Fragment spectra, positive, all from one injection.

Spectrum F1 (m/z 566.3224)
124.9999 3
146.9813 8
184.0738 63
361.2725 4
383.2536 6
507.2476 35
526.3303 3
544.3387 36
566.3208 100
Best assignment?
Composition C28H50NNaO7P+; not identified further. Likely class: Glycerophospholipids. (p = 0.97). Eluted at 1.1 min.
Fragment ions: 146.9813: C2H5NaO4P+; 507.2476: C25H41NaO7P+ (C3H9N lost); 566.3208: precursor

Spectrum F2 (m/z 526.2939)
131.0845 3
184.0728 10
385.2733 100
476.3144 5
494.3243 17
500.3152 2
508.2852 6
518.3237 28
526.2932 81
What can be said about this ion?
Composition C27H45NO7P+; not identified further. Likely class: Glycerophospholipids. (p = 1.00). Eluted at 1.2 min.
Fragment ions: 184.0728: C5H15NO4P+; 385.2733: C25H37O3+ (C2H8NO4P lost); 508.2852: C27H43NO6P+ (H2O lost); 526.2932: precursor

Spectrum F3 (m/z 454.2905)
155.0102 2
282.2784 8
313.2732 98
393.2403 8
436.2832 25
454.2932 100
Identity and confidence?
C21H44NO7P, seen as [M+H]+: LPE 16:0. Eluted at 1.7 min.
Fragment ions: 155.0102: C3H8O5P+; 282.2784: C18H36NO+ (C3H9O6P lost); 313.2732: C19H37O3+ (C2H8NO4P lost); 393.2403: C19H38O6P+ (C2H7NO lost); 454.2932: precursor

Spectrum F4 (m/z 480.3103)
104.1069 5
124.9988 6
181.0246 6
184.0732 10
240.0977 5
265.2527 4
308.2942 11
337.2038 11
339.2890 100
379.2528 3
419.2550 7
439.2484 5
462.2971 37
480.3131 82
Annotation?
Composition C23H47NO7P+; not identified further. (p = 1.00). Eluted at 2.0 min.
Fragment ions: 104.1069: C5H14NO+; 184.0732: C5H15NO4P+; 265.2527: C18H33O+; 308.2942: C20H38NO+ (C3H9O6P lost); 339.2890: C21H39O3+ (C2H8NO4P lost); 419.2550: C21H40O6P+ (C2H7NO lost); 462.2971: C23H45NO6P+ (H2O lost); 480.3131: precursor

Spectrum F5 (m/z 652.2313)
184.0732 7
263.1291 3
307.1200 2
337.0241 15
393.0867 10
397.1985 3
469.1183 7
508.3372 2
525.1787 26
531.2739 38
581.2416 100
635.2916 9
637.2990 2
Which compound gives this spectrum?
Unknown. Eluted at 2.7 min.

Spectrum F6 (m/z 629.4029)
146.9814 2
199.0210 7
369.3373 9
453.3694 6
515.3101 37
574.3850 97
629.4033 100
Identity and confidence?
Ion C35H58NaO8+, likely [M+Na]+ of C35H58O8; structure open. Likely class: Prenol lipids. This ion alone may not settle the call. (p = 0.91). Eluted at 3.2 min.
Fragment ions: 199.0210: C6H8NaO6+; 369.3373: C23H45O3+; 453.3694: C29H50NaO2+ (C6H8O6 lost); 629.4033: precursor

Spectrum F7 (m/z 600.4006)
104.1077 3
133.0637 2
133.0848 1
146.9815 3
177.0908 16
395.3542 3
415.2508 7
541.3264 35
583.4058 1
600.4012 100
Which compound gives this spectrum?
[M+Na]+ of LPC 22:1, C30H60NO7P. (p = 0.92). Eluted at 3.5 min.
Fragment ions: 104.1077: C5H14NO+; 146.9815: C2H5NaO4P+; 177.0908: C11H13O2+; 395.3542: C25H47O3+; 541.3264: C27H51NaO7P+ (C3H9N lost); 600.4012: precursor

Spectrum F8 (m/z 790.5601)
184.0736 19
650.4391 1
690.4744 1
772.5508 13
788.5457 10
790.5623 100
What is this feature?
Composition C42H81NO10P+; not identified further. (p = 0.94). Eluted at 3.7 min.
Fragment ions: 184.0736: C5H15NO4P+; 650.4391: C33H65NO9P+ (C9H16O lost); 690.4744: C36H69NO9P+ (C6H12O lost); 772.5508: C42H79NO9P+ (H2O lost); 790.5623: precursor

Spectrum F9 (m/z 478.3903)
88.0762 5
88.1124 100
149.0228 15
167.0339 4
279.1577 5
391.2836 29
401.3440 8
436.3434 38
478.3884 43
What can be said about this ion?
Ion formula probably C29H52NO4+. (p = 0.83). Eluted at 3.8 min.
Fragment ions: 88.0762: C4H10NO+; 88.1124: C5H14N+; 149.0228: C8H5O3+; 279.1577: C16H23O4+ (C13H29N lost); 391.2836: C24H39O4+ (C5H13N lost); 401.3440: C27H45O2+ (C2H7NO2 lost); 436.3434: C26H46NO4+ (C3H6 lost); 478.3884: precursor

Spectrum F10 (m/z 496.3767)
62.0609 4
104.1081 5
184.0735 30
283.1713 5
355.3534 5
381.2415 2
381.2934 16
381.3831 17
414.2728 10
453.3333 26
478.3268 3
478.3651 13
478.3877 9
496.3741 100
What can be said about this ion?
Composition C25H55NO6P+; not identified further. (p = 0.97). Eluted at 3.9 min.
Fragment ions: 62.0609: C2H8NO+; 184.0735: C5H15NO4P+; 381.2415: C18H38O6P+ (C7H17N lost); 453.3333: C23H50O6P+ (C2H5N lost); 478.3651: C25H53NO5P+ (H2O lost); 496.3741: precursor

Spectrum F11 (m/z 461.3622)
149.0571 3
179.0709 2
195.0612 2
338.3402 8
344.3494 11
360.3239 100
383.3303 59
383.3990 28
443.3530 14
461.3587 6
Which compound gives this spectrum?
Ion formula probably C29H49O4+. (p = 0.60). Eluted at 4.5 min.
Fragment ions: 383.3303: C27H43O+ (C2H6O3 lost); 443.3530: C29H47O3+ (H2O lost); 461.3587: precursor

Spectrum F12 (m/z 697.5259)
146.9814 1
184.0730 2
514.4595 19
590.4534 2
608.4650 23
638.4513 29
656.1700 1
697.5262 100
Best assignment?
Ion C37H75N2NaO6P+, likely [M+Na]+ of C37H75N2O6P; structure open. (p = 0.98). Eluted at 5.2 min.
Fragment ions: 638.4513: C34H66NNaO6P+ (C3H9N lost); 697.5262: precursor

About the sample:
Organism or sample type: Mus musculus
Material: plasma
Treatment: maternal Western high-fat diet, no BPA
Time: 10 months
Study: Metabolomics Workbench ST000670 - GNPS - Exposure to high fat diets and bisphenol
